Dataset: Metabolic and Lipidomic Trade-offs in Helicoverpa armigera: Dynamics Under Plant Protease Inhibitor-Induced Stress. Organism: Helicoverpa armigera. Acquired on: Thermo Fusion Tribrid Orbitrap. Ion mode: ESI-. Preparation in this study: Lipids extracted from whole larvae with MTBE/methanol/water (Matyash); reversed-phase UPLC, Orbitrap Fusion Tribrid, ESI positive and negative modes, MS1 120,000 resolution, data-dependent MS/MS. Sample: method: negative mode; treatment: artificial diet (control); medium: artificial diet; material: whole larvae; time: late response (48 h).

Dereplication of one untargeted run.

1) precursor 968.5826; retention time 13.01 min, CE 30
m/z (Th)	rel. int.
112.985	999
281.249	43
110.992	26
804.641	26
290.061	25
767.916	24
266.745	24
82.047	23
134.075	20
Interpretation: Unassigned.

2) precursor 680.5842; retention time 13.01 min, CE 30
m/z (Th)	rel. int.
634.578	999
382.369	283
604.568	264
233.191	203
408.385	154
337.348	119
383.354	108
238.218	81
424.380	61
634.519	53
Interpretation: Composition C41H78NO6-; not identified further. Class: Fatty Acyls. (p = 1.00).
Assigned peaks: 233.191: C16H25O-; 238.218: C15H28NO-; 337.348: C23H45O-; 382.369: C24H48NO2-; 383.354: C24H47O3-; 408.385: C26H50NO2-; 424.380: C26H50NO3-; 604.568: C39H74NO3- (C2H4O3 lost); 634.578: C40H76NO4- (CH2O2 lost)

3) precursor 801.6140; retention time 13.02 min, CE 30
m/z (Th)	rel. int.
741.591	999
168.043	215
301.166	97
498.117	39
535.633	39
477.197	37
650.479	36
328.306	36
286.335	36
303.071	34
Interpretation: [M+HCOO]- of SM 38:2;O2, C43H85N2O6P (rule-based lipid annotation). Only the total of carbons and double bonds is known.
Assigned peaks: 168.043: C4H11NO4P-; 741.591: C42H82N2O6P- (C2H4O2 lost)

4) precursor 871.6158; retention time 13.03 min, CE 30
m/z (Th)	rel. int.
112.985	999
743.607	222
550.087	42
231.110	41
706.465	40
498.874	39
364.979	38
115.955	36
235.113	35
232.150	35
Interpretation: Composition C45H89N2NaO10P-; not identified further. Another ion of the same compound would help confirm this. (p = 0.94).
Assigned peaks: 112.985: C2H2NaO4-

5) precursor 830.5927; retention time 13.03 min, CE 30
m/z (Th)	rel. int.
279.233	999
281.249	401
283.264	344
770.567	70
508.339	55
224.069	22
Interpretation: Level 3: PC 36:2 | C44H84NO8P | [M+HCOO]-.
Assigned peaks: 279.233: C18H31O2-; 281.249: C18H33O2-; 283.264: C18H35O2-; 508.339: C25H51NO7P-; 770.567: C43H81NO8P- (C2H4O2 lost)

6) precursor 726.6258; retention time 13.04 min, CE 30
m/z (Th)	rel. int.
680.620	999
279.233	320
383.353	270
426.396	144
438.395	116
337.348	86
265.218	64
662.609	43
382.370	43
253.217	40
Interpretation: Composition C43H84NO7-; not identified further. Class: Sphingolipids. (p = 1.00).
Assigned peaks: 253.217: C16H29O2-; 265.218: C17H29O2-; 279.233: C18H31O2-; 337.348: C23H45O-; 382.370: C24H48NO2-; 383.353: C24H47O3-; 426.396: C26H52NO3-; 438.395: C27H52NO3-; 662.609: C42H80NO4- (CH2O2 + H2O lost); 680.620: C42H82NO5- (CH2O2 lost)

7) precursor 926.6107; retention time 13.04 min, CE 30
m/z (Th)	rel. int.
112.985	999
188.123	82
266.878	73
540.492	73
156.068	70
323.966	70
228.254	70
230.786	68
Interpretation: Composition C48H90NNaO12P-; not identified further. Another ion of the same compound would help confirm this. (p = 0.98).
Assigned peaks: 112.985: C2H2NaO4-

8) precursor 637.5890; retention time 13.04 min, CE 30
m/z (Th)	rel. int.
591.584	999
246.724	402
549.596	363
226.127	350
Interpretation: Composition C39H77N2O4-; not identified further. (p = 0.90).
Assigned peaks: 549.596: C38H77O- (CN2O3 lost); 591.584: C38H75N2O2- (CH2O2 lost)

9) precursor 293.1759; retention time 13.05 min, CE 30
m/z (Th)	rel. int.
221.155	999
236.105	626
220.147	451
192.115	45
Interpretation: Level 4: C17H25O4-.
Assigned peaks: 220.147: C14H20O2-•; 221.155: C14H21O2- (C3H4O2 lost); 236.105: C13H16O4-•

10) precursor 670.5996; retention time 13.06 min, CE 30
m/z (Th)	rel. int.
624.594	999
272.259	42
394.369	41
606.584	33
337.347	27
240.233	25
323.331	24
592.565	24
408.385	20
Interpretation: Composition C40H80NO6-; not identified further. Class: Sphingolipids. (p = 1.00).
Assigned peaks: 272.259: C16H34NO2-; 394.369: C25H48NO2-; 624.594: C39H78NO4- (CH2O2 lost)

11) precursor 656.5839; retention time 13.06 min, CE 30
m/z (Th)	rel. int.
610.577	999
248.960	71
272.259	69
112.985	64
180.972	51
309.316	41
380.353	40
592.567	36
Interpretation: Composition C39H78NO6-; not identified further. Class: Sphingolipids. (p = 1.00).
Assigned peaks: 272.259: C16H34NO2-; 309.316: C21H41O-; 610.577: C38H76NO4- (CH2O2 lost)

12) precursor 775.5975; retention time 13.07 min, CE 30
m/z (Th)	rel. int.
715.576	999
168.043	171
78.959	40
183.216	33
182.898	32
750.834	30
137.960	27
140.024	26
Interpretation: [M+HCOO]- of SM 36:1;O2, C41H83N2O6P (rule-based lipid annotation). Only the total of carbons and double bonds is known.
Assigned peaks: 78.959: O3P-; 168.043: C4H11NO4P-; 715.576: C40H80N2O6P- (C2H4O2 lost)
